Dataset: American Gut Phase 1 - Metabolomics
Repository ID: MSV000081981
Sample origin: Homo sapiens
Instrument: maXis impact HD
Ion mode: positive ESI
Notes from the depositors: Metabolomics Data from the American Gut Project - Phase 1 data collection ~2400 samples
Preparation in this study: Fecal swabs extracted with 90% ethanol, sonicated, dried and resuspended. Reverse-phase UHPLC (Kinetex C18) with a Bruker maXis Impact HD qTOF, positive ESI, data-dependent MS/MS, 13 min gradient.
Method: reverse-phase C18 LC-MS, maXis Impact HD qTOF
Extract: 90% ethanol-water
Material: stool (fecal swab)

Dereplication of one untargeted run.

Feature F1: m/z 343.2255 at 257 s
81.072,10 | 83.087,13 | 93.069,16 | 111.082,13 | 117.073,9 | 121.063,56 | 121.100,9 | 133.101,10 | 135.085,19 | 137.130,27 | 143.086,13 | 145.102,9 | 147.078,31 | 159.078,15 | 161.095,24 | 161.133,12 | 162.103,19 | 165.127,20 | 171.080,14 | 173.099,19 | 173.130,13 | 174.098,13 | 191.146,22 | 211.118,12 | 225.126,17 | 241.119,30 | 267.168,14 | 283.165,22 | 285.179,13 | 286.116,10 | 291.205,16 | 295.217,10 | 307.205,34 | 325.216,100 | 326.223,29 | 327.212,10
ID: Unknown.

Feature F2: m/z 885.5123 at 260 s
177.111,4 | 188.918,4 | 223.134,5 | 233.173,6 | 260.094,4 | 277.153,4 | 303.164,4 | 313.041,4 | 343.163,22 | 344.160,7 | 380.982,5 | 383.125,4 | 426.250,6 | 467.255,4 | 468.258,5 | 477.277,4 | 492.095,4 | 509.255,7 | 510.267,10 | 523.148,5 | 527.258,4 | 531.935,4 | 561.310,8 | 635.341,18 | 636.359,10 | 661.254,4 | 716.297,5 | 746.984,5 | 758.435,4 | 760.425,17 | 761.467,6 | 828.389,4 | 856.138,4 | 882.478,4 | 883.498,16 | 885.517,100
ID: Unassigned.

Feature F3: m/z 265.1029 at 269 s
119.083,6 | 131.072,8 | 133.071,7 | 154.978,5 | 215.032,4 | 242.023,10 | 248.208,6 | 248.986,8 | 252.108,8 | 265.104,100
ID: Not annotated.

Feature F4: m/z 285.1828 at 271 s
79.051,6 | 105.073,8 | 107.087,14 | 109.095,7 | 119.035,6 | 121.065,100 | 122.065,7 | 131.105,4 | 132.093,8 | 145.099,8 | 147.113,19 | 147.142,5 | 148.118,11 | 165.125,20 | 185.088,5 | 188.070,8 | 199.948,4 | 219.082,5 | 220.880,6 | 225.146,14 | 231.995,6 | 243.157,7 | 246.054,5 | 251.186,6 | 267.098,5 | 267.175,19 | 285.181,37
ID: Ion C19H25O2+, likely [M+H]+ of C19H24O2; structure open.
Structure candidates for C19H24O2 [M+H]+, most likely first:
  Androsta-1,4-Dien-3,17-Dione, CC12C=CC(=O)C=C1CCC1C2CCC2(C)C(=O)CCC12 35%
  CC12CCC3C(CCC4=CC(=O)C=CC43C)C1CC(=O)C2 5%
  not listed 60%
Peak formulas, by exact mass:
  285.181: C19H25O2+ precursor
  267.175: C19H23O+ loss of H2O
  165.125: C11H17O+
  145.099: C11H13+
  131.105: C7H15O2+
  121.065: C8H9O+

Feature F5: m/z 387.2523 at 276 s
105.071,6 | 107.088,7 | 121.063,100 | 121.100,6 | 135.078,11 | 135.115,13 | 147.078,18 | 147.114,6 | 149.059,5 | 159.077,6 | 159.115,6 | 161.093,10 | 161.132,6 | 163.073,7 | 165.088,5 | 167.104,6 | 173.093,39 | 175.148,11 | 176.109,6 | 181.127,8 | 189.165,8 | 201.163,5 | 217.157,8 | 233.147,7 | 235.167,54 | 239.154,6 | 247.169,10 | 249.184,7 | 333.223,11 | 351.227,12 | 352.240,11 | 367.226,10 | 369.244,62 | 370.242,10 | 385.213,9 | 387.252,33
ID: Ion C24H35O4+, likely [M+H]+ of C24H34O4; structure open. Likely class: Steroids and steroid derivatives.
Structure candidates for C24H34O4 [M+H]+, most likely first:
  CC12C=CC(=O)C=C1CCC1C2CCC2(C)C(C(CO)CCC(=O)O)CCC12 9%
  12alpha-Hydroxy-3-oxochola-1,4-dien-24-oic Acid, CC(CCC(=O)O)C1CCC2C3CCC4=CC(=O)C=CC4(C)C3CC(O)C12C 4%
  not listed 87%
Peak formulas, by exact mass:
  387.252: C24H35O4+ precursor
  351.227: C24H31O2+ loss of 2 H2O
  249.184: C16H25O2+
  247.169: C16H23O2+
  235.167: C15H23O2+
  217.157: C15H21O+
  201.163: C15H21+
  175.148: C13H19+
  173.093: C12H13O+
  167.104: C10H15O2+
  165.088: C10H13O2+
  163.073: C10H11O2+
  161.132: C12H17+
  161.093: C11H13O+
  159.115: C12H15+
  149.059: C9H9O2+
  147.114: C11H15+
  147.078: C10H11O+
  135.115: C10H15+
  135.078: C9H11O+
  121.100: C9H13+
  121.063: C8H9O+
  105.071: C8H9+

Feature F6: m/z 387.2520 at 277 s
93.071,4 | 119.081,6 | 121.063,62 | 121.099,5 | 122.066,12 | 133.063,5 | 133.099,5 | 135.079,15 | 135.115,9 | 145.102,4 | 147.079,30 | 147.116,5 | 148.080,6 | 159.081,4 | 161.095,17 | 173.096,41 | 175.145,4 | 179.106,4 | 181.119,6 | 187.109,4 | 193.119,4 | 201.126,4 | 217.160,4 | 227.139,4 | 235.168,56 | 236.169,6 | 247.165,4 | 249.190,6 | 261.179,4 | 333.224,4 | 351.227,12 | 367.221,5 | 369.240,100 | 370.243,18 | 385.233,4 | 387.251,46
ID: Ion formula C24H35O4+; adduct and structure open.
Peak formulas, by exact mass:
  387.251: C24H35O4+ precursor
  369.240: C24H33O3+ loss of H2O
  351.227: C24H31O2+ loss of 2 H2O
  247.165: C16H23O2+
  235.168: C15H23O2+
  227.139: C16H19O+
  187.109: C13H15O+
  181.119: C11H17O2+
  179.106: C11H15O2+
  173.096: C12H13O+
  161.095: C11H13O+
  147.116: C11H15+
  147.079: C10H11O+
  135.115: C10H15+
  135.079: C9H11O+
  133.099: C10H13+
  133.063: C9H9O+
  121.099: C9H13+
  121.063: C8H9O+

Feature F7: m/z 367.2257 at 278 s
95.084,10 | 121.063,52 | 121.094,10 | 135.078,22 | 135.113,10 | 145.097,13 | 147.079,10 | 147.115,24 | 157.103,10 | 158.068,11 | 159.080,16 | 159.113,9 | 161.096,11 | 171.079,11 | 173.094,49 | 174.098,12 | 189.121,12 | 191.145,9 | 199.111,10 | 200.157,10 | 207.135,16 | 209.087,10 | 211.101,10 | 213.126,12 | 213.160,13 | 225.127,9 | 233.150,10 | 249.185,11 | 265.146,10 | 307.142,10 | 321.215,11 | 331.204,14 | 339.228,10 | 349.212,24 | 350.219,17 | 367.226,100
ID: Ion formula C24H31O3+; adduct and structure open. Likely class: Steroids and steroid derivatives.
Peak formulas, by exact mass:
  367.226: C24H31O3+ precursor
  349.212: C24H29O2+ loss of H2O
  339.228: C23H31O2+ loss of CO
  331.204: C24H27O+ loss of 2 H2O
  321.215: C23H29O+ loss of CH2O2
  249.185: C16H25O2+
  233.150: C15H21O2+
  225.127: C16H17O+
  213.160: C16H21+
  213.126: C15H17O+
  207.135: C13H19O2+
  199.111: C14H15O+
  173.094: C12H13O+
  171.079: C12H11O+
  161.096: C11H13O+
  159.080: C11H11O+
  147.115: C11H15+
  147.079: C10H11O+
  135.078: C9H11O+
  121.063: C8H9O+
  95.084: C7H11+

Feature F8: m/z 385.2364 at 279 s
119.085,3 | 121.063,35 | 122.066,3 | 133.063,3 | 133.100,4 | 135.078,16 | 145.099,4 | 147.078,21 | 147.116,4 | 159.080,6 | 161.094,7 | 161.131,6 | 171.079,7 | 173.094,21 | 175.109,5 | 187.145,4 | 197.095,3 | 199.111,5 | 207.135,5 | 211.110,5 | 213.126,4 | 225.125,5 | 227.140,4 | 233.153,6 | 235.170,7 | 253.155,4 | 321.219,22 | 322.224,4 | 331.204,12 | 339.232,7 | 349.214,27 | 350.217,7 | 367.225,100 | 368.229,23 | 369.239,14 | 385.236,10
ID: Ion formula C24H33O4+; adduct and structure open.
Peak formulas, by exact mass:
  385.236: C24H33O4+ precursor
  367.225: C24H31O3+ loss of H2O
  349.214: C24H29O2+ loss of 2 H2O
  339.232: C23H31O2+ loss of CH2O2
  331.204: C24H27O+ loss of 3 H2O
  321.219: C23H29O+ loss of CH2O2 + H2O
  233.153: C15H21O2+
  227.140: C16H19O+
  225.125: C16H17O+
  213.126: C15H17O+
  211.110: C15H15O+
  207.135: C13H19O2+
  199.111: C14H15O+
  187.145: C14H19+
  175.109: C12H15O+
  173.094: C12H13O+
  171.079: C12H11O+
  161.131: C12H17+
  161.094: C11H13O+
  159.080: C11H11O+
  147.116: C11H15+
  147.078: C10H11O+
  145.099: C11H13+
  135.078: C9H11O+
  121.063: C8H9O+

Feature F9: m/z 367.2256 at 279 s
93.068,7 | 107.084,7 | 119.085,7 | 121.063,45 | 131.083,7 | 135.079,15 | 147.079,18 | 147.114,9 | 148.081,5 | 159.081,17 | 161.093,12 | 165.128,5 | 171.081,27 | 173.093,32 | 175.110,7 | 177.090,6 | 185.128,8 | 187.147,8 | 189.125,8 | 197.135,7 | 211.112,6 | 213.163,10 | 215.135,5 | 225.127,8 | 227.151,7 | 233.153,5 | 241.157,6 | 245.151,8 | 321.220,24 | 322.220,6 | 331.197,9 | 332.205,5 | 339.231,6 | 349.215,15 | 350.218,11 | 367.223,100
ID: Ion formula C24H31O3+; adduct and structure open. May be an in-source fragment of F8.
Peak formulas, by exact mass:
  367.223: C24H31O3+ precursor
  349.215: C24H29O2+ loss of H2O
  339.231: C23H31O2+ loss of CO
  321.220: C23H29O+ loss of CH2O2
  245.151: C16H21O2+
  241.157: C17H21O+
  233.153: C15H21O2+
  225.127: C16H17O+
  213.163: C16H21+
  211.112: C15H15O+
  189.125: C13H17O+
  187.147: C14H19+
  177.090: C11H13O2+
  175.110: C12H15O+
  173.093: C12H13O+
  171.081: C12H11O+
  161.093: C11H13O+
  147.114: C11H15+
  147.079: C10H11O+
  135.079: C9H11O+
  131.083: C10H11+
  121.063: C8H9O+
  119.085: C9H11+
  107.084: C8H11+
  93.068: C7H9+

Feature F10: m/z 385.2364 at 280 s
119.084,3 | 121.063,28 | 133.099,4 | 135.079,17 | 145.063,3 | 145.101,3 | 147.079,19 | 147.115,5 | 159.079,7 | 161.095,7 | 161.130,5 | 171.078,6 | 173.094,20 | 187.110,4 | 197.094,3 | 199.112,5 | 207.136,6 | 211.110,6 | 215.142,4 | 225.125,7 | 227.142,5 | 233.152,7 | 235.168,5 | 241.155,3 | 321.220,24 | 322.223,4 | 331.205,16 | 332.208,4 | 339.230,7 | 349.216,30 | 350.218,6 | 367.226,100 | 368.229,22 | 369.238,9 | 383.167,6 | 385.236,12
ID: Ion formula C24H33O4+; adduct and structure open.
Peak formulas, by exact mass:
  385.236: C24H33O4+ precursor
  367.226: C24H31O3+ loss of H2O
  349.216: C24H29O2+ loss of 2 H2O
  339.230: C23H31O2+ loss of CH2O2
  331.205: C24H27O+ loss of 3 H2O
  321.220: C23H29O+ loss of CH2O2 + H2O
  235.168: C15H23O2+
  233.152: C15H21O2+
  227.142: C16H19O+
  225.125: C16H17O+
  211.110: C15H15O+
  207.136: C13H19O2+
  199.112: C14H15O+
  173.094: C12H13O+
  171.078: C12H11O+
  161.130: C12H17+
  161.095: C11H13O+
  159.079: C11H11O+
  147.115: C11H15+
  147.079: C10H11O+
  135.079: C9H11O+
  121.063: C8H9O+

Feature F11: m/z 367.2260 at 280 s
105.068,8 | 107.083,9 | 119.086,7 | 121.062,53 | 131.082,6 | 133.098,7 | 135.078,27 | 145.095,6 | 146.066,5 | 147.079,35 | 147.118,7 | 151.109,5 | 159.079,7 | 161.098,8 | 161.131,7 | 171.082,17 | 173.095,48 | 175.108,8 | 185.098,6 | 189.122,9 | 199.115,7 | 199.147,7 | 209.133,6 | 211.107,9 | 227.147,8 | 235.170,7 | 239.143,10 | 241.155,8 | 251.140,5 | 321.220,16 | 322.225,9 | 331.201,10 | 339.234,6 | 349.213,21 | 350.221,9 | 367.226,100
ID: Ion formula C24H31O3+; adduct and structure open. Likely class: Steroids and steroid derivatives.
Peak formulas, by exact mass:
  367.226: C24H31O3+ precursor
  349.213: C24H29O2+ loss of H2O
  331.201: C24H27O+ loss of 2 H2O
  321.220: C23H29O+ loss of CH2O2
  251.140: C18H19O+
  241.155: C17H21O+
  239.143: C17H19O+
  209.133: C16H17+
  199.147: C15H19+
  173.095: C12H13O+
  161.131: C12H17+
  159.079: C11H11O+
  151.109: C10H15O+
  147.079: C10H11O+
  135.078: C9H11O+
  121.062: C8H9O+
  119.086: C9H11+
  107.083: C8H11+
  105.068: C8H9+

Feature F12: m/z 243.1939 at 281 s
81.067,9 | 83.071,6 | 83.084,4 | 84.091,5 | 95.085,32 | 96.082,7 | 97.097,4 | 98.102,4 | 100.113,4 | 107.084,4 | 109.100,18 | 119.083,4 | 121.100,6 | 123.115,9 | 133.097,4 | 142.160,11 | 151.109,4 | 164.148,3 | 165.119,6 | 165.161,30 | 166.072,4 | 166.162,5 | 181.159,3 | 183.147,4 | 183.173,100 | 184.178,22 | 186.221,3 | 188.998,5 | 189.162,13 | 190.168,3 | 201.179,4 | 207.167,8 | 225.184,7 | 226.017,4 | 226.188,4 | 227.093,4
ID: Ion formula C14H27O3+; adduct and structure open.
Peak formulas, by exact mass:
  225.184: C14H25O2+ loss of H2O
  189.162: C14H21+ loss of 3 H2O
  183.173: C12H23O+ loss of C2H4O2
  165.161: C12H21+ loss of C2H6O3
  123.115: C9H15+
  121.100: C9H13+
  119.083: C9H11+
  109.100: C8H13+
  107.084: C8H11+
  95.085: C7H11+
  83.084: C6H11+

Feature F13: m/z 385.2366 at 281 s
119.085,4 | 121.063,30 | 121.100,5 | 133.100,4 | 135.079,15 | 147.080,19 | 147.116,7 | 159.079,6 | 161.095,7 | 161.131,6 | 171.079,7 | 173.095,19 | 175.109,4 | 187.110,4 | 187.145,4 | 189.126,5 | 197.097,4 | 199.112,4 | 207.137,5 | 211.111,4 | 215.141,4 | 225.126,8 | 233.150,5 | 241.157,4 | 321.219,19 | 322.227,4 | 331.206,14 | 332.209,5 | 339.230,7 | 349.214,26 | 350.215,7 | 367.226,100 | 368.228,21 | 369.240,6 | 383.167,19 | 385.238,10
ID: Ion formula C24H33O4+; adduct and structure open.
Peak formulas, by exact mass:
  385.238: C24H33O4+ precursor
  367.226: C24H31O3+ loss of H2O
  349.214: C24H29O2+ loss of 2 H2O
  339.230: C23H31O2+ loss of CH2O2
  331.206: C24H27O+ loss of 3 H2O
  321.219: C23H29O+ loss of CH2O2 + H2O
  241.157: C17H21O+
  233.150: C15H21O2+
  225.126: C16H17O+
  215.141: C15H19O+
  211.111: C15H15O+
  207.137: C13H19O2+
  199.112: C14H15O+
  189.126: C13H17O+
  187.145: C14H19+
  187.110: C13H15O+
  175.109: C12H15O+
  173.095: C12H13O+
  171.079: C12H11O+
  161.131: C12H17+
  161.095: C11H13O+
  159.079: C11H11O+
  147.116: C11H15+
  147.080: C10H11O+
  135.079: C9H11O+
  121.100: C9H13+
  121.063: C8H9O+
  119.085: C9H11+

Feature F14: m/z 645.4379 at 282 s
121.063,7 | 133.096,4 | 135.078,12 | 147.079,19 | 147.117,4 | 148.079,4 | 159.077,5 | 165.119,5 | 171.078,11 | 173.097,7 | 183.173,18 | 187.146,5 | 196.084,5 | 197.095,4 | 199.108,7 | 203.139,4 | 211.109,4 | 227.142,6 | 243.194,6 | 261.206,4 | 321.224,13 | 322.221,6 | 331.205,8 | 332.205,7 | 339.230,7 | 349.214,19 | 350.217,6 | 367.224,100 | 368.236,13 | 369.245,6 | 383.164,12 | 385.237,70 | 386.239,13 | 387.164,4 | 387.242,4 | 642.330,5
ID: No annotation.

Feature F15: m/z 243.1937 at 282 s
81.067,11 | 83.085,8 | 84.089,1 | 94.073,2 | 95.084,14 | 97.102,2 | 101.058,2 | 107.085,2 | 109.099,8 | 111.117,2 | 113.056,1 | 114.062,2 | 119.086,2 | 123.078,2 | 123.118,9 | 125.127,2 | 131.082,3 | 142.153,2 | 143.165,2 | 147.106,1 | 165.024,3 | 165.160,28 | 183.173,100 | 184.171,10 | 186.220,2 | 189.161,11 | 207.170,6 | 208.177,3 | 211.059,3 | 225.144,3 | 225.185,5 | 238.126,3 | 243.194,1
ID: Ion formula C14H27O3+; adduct and structure open.
Peak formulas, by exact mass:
  243.194: C14H27O3+ precursor
  207.170: C14H23O+ loss of 2 H2O
  189.161: C14H21+ loss of 3 H2O
  183.173: C12H23O+ loss of C2H4O2
  109.099: C8H13+
  95.084: C7H11+
  83.085: C6H11+

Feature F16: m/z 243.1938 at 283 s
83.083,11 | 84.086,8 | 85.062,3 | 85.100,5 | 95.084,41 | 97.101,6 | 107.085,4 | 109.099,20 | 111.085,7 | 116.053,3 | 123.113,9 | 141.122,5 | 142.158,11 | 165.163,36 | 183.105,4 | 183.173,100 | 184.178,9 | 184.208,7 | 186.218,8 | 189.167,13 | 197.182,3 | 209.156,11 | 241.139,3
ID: Ion formula C14H27O3+; adduct and structure open.
Peak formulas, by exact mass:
  183.173: C12H23O+ loss of C2H4O2
  165.163: C12H21+ loss of C2H6O3
  109.099: C8H13+
  107.085: C8H11+
  97.101: C7H13+
  95.084: C7H11+
  85.100: C6H13+
  83.083: C6H11+

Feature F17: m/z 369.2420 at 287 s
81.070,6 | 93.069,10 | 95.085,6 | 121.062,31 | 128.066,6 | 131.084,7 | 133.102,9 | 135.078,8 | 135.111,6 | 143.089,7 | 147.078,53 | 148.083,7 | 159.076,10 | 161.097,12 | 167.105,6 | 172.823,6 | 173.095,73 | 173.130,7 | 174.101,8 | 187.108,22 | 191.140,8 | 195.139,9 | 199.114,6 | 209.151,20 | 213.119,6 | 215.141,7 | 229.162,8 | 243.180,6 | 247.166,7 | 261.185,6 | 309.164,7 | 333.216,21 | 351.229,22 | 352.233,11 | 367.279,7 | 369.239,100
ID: Ion formula C24H33O3+; adduct and structure open. Likely class: Steroids and steroid derivatives.
Structure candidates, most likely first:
  7alpha-Hydroxy-3-oxochola-1,4-dien-24-oic Acid, CC(CCC(=O)O)C1CCC2C3C(O)CC4=CC(=O)C=CC4(C)C3CCC12C as [M+H-H2O]+ 32%
  CC12C=CC(=O)C=C1CCC1C2CCC2(C)C(C(CO)CCC(=O)O)CCC12 as [M+H-H2O]+ 4%
  3-Oxochola-1,4,6-trien-24-oic acid, CC(CCC(=O)O)C1CCC2C3C=CC4=CC(=O)C=CC4(C)C3CCC12C as [M+H]+ 4%
  CCCC1CC2C3CCC4=CC(=O)C=CC4(C)C3=CCC2(C)C1C(=O)CO as [M+H]+ 3%
  CC(CCC(=O)O)C1CCC2C3CC(O)C4=CC(=O)C=CC4(C)C3CCC12C as [M+H-H2O]+ 3%
  not listed 54%
Peak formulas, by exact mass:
  369.239: C24H33O3+ precursor
  351.229: C24H31O2+ loss of H2O
  333.216: C24H29O+ loss of 2 H2O
  261.185: C17H25O2+
  247.166: C16H23O2+
  215.141: C15H19O+
  209.151: C13H21O2+
  191.140: C13H19O+
  173.130: C13H17+
  173.095: C12H13O+
  167.105: C10H15O2+
  147.078: C10H11O+
  135.078: C9H11O+
  131.084: C10H11+
  121.062: C8H9O+
  95.085: C7H11+
  93.069: C7H9+
  81.070: C6H9+

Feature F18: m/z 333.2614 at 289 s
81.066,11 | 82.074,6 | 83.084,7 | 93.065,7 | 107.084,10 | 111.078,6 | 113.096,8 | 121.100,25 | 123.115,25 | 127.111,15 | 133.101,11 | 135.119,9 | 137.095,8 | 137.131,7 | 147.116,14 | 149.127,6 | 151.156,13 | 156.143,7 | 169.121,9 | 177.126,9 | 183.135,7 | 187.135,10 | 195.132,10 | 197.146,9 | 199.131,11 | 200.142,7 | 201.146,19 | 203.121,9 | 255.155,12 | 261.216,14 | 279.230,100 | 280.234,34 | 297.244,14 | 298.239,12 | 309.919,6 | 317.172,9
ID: Ion C18H37O5+, likely [M+H]+ of C18H36O5; structure open. Likely class: Fatty Acyls.
Structure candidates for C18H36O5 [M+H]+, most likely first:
  10,11,12-trihydroxyoctadecanoic acid, CCCCCCC(O)C(O)C(O)CCCCCCCCC(=O)O 9%
  9,11,12-trihydroxyoctadecanoic acid, CCCCCCC(O)C(O)CC(O)CCCCCCCC(=O)O 4%
  9,10,12-trihydroxyoctadecanoic acid, CCCCCCC(O)CC(O)C(O)CCCCCCCC(=O)O 4%
  Isophloionolic acid, O=C(O)CCCCCCCC(O)C(O)CCCCCCCCO 3%
  not listed 80%
Peak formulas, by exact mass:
  279.230: C18H31O2+ loss of 3 H2O
  201.146: C11H21O3+
  183.135: C11H19O2+
  177.126: C12H17O+
  169.121: C10H17O2+
  147.116: C11H15+
  137.131: C10H17+
  137.095: C9H13O+
  133.101: C10H13+
  127.111: C8H15O+
  123.115: C9H15+
  121.100: C9H13+
  113.096: C7H13O+
  111.078: C7H11O+
  107.084: C8H11+
  83.084: C6H11+
